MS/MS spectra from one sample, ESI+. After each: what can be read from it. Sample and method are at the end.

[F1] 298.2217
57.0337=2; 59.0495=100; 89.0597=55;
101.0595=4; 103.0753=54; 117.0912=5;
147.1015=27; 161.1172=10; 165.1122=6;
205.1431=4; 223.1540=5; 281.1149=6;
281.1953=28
Peaks explained: 281.1953 C13H29O6+, 161.1172 C8H17O3+, 147.1015 C7H15O3+, 103.0753 C5H11O2+, 89.0597 C4H9O2+, 59.0495 C3H7O+. Likely formula C13H28O6 ([M+NH4]+, ion C13H32NO6+). Retention time: 2.7 min.
Structure candidates for C13H28O6 [M+NH4]+, most likely first: 9% COCCOCCCOCCOCCOCCOC (in silico); 3% OCCCOCCCOCCCOCCOCCO (in silico); 88% none of these

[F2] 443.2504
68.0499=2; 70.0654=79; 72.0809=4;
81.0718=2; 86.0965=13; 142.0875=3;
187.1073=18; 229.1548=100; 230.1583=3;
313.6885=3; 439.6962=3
Main product ions: 229.1548 C11H21N2O3+, 187.1073 C8H15N2O3+, 86.0965 C5H12N+, 70.0654 C4H8N+. Likely formula C20H34N4O7 ([M+H]+, ion C20H35N4O7+). Retention time: 2.5 min.
Structure candidates for C20H34N4O7 [M+H]+, most likely first: 7% CC(C)CC(NC(=O)C1CCCN1C(=O)C(NC(=O)C(N)CC(=O)O)C(C)C)C(=O)O (in silico); 4% CCC(C)C(NC(=O)C1CCCN1C(=O)C(NC(=O)C(N)CC(=O)O)C(C)C)C(=O)O (in silico); 89% none of these

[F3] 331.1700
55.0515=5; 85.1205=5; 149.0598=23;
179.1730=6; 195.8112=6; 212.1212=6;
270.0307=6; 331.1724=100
No confident match or formula. Retention time: 2.9 min.

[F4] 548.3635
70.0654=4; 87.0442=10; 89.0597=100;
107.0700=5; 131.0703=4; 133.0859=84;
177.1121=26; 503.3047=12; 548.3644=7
Likely formula C24H50O12 ([M+NH4]+, ion C24H54NO12+). Retention time: 2.9 min.
Structure candidates for C24H50O12 [M+NH4]+, most likely first: 13% CCOCCOCCOCCOCCOCCOCCOCCOCCOCCOCCOCCO (in silico); 87% none of these

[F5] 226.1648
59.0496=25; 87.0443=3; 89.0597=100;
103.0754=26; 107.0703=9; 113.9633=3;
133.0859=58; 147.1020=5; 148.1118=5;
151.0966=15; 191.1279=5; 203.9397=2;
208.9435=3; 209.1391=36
Main product ions: 209.1391 C9H21O5+, 151.0966 C6H15O4+, 133.0859 C6H13O3+, 103.0754 C5H11O2+, 89.0597 C4H9O2+, 59.0496 C3H7O+. Likely formula C9H20O5 ([M+NH4]+, ion C9H24NO5+). Class: Organooxygen compounds. Retention time: 0.8 min.
Structure candidates for C9H20O5 [M+NH4]+, most likely first: 45% COCCOCCOCCOCCO; 5% 3-[2-[2-(2-hydroxyethoxy)ethoxy]ethoxy]propan-1-ol, OCCCOCCOCCOCCO (in silico); 3% 1-[2-[2-(2-hydroxyethoxy)ethoxy]ethoxy]propan-2-ol, CC(O)COCCOCCOCCO (in silico); 47% none of these

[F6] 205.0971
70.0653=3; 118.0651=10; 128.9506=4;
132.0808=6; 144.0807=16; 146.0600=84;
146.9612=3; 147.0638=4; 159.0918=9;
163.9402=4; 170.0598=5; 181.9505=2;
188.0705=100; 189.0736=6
C11H12N2O2, seen as [M+H]+. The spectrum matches Tryptophan, NC(Cc1c[nH]c2ccccc12)C(=O)O (MSI level 2). The isomer O=C(O)CNCc1c[nH]c2ccccc12 fits about as well. Retention time: 0.8 min.

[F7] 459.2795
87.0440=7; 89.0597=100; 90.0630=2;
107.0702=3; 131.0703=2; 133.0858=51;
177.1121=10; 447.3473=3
[M+H]+ of C20H42O11: decaethylene glycol, OCCOCCOCCOCCOCCOCCOCCOCCOCCOCCO. Retention time: 2.7 min.
Structure candidates for C20H42O11 [M+H]+, most likely first: 92% decaethylene glycol, OCCOCCOCCOCCOCCOCCOCCOCCOCCOCCO; 8% none of these

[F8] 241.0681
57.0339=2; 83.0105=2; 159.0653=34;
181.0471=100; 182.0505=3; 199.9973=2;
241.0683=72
Fragments: 181.0471 C7H10NaO4+, 159.0653 C7H11O4+. [M+Na]+ of C9H14O6: triacetin, CC(=O)OCC(COC(C)=O)OC(C)=O. Retention time: 2.8 min.
Structure candidates for C9H14O6 [M+Na]+, most likely first: 91% triacetin, CC(=O)OCC(COC(C)=O)OC(C)=O; 9% none of these

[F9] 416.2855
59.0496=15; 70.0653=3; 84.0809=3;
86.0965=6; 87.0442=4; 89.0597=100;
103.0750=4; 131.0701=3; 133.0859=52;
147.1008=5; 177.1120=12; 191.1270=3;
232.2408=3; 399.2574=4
Likely formula C18H38O9 ([M+NH4]+, ion C18H42NO9+). Retention time: 2.9 min.
Structure candidates for C18H38O9 [M+NH4]+, most likely first: 13% CC(O)COC(C)COCCOCCOCCOCCOCCOCCO (in silico); 5% COCCOCCOCCOCCOCCOCCOCCOCCCO; 5% COCCOCCOCCOCCOCCOCCOCCOCCOC; 3% CC(CO)OCC(C)OCCOCCOCCOCCOCCOCCO (in silico); 74% none of these

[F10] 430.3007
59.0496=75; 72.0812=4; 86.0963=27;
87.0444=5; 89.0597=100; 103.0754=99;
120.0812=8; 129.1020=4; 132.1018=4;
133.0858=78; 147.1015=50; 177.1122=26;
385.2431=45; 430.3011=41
Fragment formulas: 103.0754 C5H11O2+, 89.0597 C4H9O2+. The ion is C19H44NO9+. Retention time: 2.8 min.

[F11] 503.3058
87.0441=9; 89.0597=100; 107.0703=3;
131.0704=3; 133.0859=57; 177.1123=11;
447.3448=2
Peaks explained: 133.0859 C6H13O3+, 89.0597 C4H9O2+. [M+H]+ of undecaethylene glycol (C22H46O12); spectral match. OCCOCCOCCOCCOCCOCCOCCOCCOCCOCCOCCO Isomers are not excluded. Retention time: 2.9 min.

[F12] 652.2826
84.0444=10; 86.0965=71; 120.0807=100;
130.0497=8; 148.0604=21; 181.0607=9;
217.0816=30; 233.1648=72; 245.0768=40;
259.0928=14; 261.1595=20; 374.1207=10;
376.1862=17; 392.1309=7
Likely formula C29H41N5O12 ([M+H]+, ion C29H42N5O12+). Retention time: 2.3 min.
Structure candidates for C29H41N5O12 [M+H]+, most likely first: 15% CCC(C)C(NC(=O)C(N)Cc1ccccc1)C(=O)NC(CC(=O)O)C(=O)NC(CCC(=O)O)C(=O)NC(CCC(=O)O)C(=O)O (in silico); 6% CC(C)CC(NC(=O)C(N)Cc1ccccc1)C(=O)NC(CC(=O)O)C(=O)NC(CCC(=O)O)C(=O)NC(CCC(=O)O)C(=O)O (in silico); 79% none of these

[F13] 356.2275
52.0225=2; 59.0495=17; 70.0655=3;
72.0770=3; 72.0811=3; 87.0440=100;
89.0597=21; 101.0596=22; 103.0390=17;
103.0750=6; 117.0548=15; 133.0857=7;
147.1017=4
Likely formula C15H30O8 ([M+NH4]+, ion C15H34NO8+). Retention time: 2.9 min.

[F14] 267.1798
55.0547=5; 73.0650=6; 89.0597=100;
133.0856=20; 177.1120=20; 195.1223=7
Main product ions: 195.1223 C8H19O5+, 177.1120 C8H17O4+, 133.0856 C6H13O3+, 89.0597 C4H9O2+. Likely formula C12H26O6 ([M+H]+, ion C12H27O6+). Class: Organooxygen compounds. Retention time: 2.2 min.

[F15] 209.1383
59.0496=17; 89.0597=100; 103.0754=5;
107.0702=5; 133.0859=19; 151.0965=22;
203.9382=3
The ion is C9H21O5+. Retention time: 0.8 min.

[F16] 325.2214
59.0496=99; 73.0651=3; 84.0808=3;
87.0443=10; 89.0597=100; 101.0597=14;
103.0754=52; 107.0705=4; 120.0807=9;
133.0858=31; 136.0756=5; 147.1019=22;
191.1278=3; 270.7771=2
Likely formula C15H32O7 ([M+H]+, ion C15H33O7+). Retention time: 2.9 min.
Structure candidates for C15H32O7 [M+H]+, most likely first: 6% OCCCOCCCOCCCOCCOCCOCCO (in silico); 5% CCOCCOCCOCCOCCOCCOCCOC; 3% COCCOCCCOCCOCCOCCOCCOC (in silico); 86% none of these

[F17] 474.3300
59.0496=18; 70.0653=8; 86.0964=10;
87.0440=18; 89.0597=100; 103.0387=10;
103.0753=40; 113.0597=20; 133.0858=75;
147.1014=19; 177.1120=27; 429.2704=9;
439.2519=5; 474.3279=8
Main product ions: 177.1120 C8H17O4+, 133.0858 C6H13O3+, 103.0753 C5H11O2+, 89.0597 C4H9O2+. Likely formula C21H44O10 ([M+NH4]+, ion C21H48NO10+). Retention time: 2.9 min.
Structure candidates for C21H44O10 [M+NH4]+, most likely first: 12% CCOCCOCCOCCOCCOCCOCCOCCOCCOCCOC; 88% none of these

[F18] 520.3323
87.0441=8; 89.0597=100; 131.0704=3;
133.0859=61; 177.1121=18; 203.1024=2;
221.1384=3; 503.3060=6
C22H46O12, seen as [M+NH4]+. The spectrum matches undecaethylene glycol, OCCOCCOCCOCCOCCOCCOCCOCCOCCOCCOCCO (MSI level 2). Isomers are not excluded. Retention time: 2.8 min.

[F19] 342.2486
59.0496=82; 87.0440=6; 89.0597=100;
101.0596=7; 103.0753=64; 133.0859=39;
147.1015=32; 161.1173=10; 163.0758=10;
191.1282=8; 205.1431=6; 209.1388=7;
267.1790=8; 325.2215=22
Fragments: 325.2215 C15H33O7+, 147.1015 C7H15O3+, 133.0859 C6H13O3+, 103.0753 C5H11O2+, 89.0597 C4H9O2+, 59.0496 C3H7O+. Likely formula C15H32O7 ([M+NH4]+, ion C15H36NO7+). Retention time: 2.9 min.
Structure candidates for C15H32O7 [M+NH4]+, most likely first: 11% CCOCCOCCOCCOCCOCCOCCOC; 8% COCCOCCCOCCOCCOCCOCCOC (in silico); 3% OCCCOCCCOCCCOCCOCCOCCO (in silico); 78% none of these

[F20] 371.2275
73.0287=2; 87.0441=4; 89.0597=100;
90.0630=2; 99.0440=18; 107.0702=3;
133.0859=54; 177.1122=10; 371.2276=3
Fragment formulas: 133.0859 C6H13O3+, 99.0440 C5H7O2+, 89.0597 C4H9O2+. [M+H]+ of C16H34O9: Octaethylene glycol, OCCOCCOCCOCCOCCOCCOCCOCCO. Class: Organooxygen compounds. Retention time: 2.4 min.
Structure candidates for C16H34O9 [M+H]+, most likely first: 91% Octaethylene glycol, OCCOCCOCCOCCOCCOCCOCCOCCO; 9% none of these

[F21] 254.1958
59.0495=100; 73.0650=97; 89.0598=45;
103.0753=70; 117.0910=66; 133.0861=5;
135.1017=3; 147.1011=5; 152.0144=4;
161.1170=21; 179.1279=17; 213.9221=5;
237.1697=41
Assigned ions: 237.1697 C11H25O5+, 117.0910 C6H13O2+, 103.0753 C5H11O2+, 89.0598 C4H9O2+, 73.0650 C4H9O+, 59.0495 C3H7O+. Likely formula C11H24O5 ([M+NH4]+, ion C11H28NO5+). Retention time: 2.6 min.
Structure candidates for C11H24O5 [M+NH4]+, most likely first: 30% 1-[2-[2-(2-ethoxyethoxy)ethoxy]ethoxy]-2-methoxyethane, CCOCCOCCOCCOCCOC; 70% none of these

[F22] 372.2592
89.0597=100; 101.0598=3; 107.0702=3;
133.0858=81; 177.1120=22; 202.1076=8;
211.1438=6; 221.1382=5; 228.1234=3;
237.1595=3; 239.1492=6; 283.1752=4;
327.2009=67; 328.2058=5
Peaks explained: 133.0858 C6H13O3+, 89.0597 C4H9O2+. Likely formula C16H34O8 ([M+NH4]+, ion C16H38NO8+). Retention time: 2.1 min.
Structure candidates for C16H34O8 [M+NH4]+, most likely first: 20% CCOCCOCCOCCOCCOCCOCCOCCO; 80% none of these

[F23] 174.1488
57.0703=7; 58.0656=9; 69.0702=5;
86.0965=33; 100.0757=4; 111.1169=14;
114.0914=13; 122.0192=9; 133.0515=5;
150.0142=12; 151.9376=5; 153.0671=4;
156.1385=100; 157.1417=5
Likely formula C9H19NO2 ([M+H]+, ion C9H20NO2+). Retention time: 2.3 min.

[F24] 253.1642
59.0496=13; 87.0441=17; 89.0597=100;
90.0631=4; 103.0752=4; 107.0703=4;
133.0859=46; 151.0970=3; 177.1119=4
Likely formula C11H24O6 ([M+H]+, ion C11H25O6+). Retention time: 1.7 min.
Structure candidates for C11H24O6 [M+H]+, most likely first: 11% CC(CO)OCCOCCOCCOCCO (in silico); 89% none of these

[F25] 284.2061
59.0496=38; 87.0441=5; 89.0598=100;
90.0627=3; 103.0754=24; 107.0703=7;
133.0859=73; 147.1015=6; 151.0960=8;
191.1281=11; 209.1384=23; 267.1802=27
Likely formula C12H26O6 ([M+NH4]+, ion C12H30NO6+). Retention time: 2.3 min.
Structure candidates for C12H26O6 [M+NH4]+, most likely first: 5% CC(CO)OCC(C)OCCOCCOCCO (in silico); 5% CC(O)COC(C)COCCOCCOCCO (in silico); 3% COCCOCCOCCOCCOC(C)CO; 87% none of these

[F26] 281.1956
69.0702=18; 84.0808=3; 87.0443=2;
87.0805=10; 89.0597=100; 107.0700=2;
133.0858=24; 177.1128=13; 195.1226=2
Main product ions: 177.1128 C8H17O4+, 133.0858 C6H13O3+, 89.0597 C4H9O2+, 69.0702 C5H9+. Likely formula C13H28O6 ([M+H]+, ion C13H29O6+). Retention time: 2.6 min.
Structure candidates for C13H28O6 [M+H]+, most likely first: 8% CCCC(O)COCCOCCOCCOCCO; 4% CC(C)C(O)COCCOCCOCCOCCO; 88% none of these

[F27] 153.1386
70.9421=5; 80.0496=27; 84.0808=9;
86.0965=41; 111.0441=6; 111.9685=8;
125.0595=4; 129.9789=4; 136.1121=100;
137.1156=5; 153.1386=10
Fragment formulas: 136.1121 C9H14N+, 86.0965 C5H12N+, 80.0496 C5H6N+. The ion is C9H17N2+. Retention time: 1.9 min.

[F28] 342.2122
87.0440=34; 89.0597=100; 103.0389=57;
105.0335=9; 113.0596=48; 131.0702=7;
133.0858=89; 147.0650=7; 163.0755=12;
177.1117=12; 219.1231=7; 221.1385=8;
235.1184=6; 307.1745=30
Peaks explained: 133.0858 C6H13O3+, 113.0596 C6H9O2+, 103.0389 C4H7O3+, 89.0597 C4H9O2+. Likely formula C14H28O8 ([M+NH4]+, ion C14H32NO8+). Retention time: 2.5 min.

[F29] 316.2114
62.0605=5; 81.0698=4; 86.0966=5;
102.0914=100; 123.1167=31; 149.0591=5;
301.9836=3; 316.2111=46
Likely formula C16H29NO5 ([M+H]+, ion C16H30NO5+). Retention time: 1.8 min.
Structure candidates for C16H29NO5 [M+H]+, most likely first: 10% COC(=O)CCC(=O)OCCN1C(C)(C)CC(O)CC1(C)C; 4% CC1(C)CC(OC(=O)CCCC(=O)O)CC(C)(C)N1CCO (in silico); 4% COC(=O)CCC(=O)OC1CC(C)(C)N(CCO)C(C)(C)C1 (in silico); 82% none of these

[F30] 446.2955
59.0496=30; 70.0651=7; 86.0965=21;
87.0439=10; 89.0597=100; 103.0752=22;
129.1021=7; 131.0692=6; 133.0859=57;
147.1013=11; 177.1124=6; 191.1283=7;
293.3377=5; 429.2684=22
The ion is C19H44NO10+. Retention time: 2.8 min.

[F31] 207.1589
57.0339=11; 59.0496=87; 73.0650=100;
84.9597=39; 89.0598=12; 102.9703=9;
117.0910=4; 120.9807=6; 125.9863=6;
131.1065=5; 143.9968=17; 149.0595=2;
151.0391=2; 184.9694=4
Likely formula C10H22O4 ([M+H]+, ion C10H23O4+). Class: Organooxygen compounds. Retention time: 2.7 min.
Structure candidates for C10H22O4 [M+H]+, most likely first: 18% 3-[3-(3-methoxypropoxy)propoxy]propan-1-ol, COCCCOCCCOCCCO; 12% COCC(C)OCC(C)OCC(C)O; 70% none of these

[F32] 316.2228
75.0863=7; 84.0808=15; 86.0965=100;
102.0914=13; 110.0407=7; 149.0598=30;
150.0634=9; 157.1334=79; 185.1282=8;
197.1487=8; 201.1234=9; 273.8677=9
Likely formula C15H29N3O4 ([M+H]+, ion C15H30N3O4+). Retention time: 2.6 min.

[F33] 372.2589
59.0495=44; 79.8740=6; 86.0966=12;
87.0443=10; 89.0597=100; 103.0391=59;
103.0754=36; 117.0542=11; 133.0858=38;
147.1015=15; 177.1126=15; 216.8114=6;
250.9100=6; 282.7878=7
Fragment formulas: 103.0391 C4H7O3+, 89.0597 C4H9O2+. Likely formula C16H34O8 ([M+NH4]+, ion C16H38NO8+). Class: Organooxygen compounds. Retention time: 2.7 min.
Structure candidates for C16H34O8 [M+NH4]+, most likely first: 8% COCCOCCOCCOCCOCCOCCOCCOC; 6% CC(O)COC(C)COCCOCCOCCOCCOCCO (in silico); 4% OCCCOCCOCCOCCOCCOCCOCCCO; 82% none of these

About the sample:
Organism: Homo sapiens
Acquired on: Q Exactive
Material: saliva
Time: 12:00 h
Extract: 80% methanol
Project: SEED - Saliva Dataset
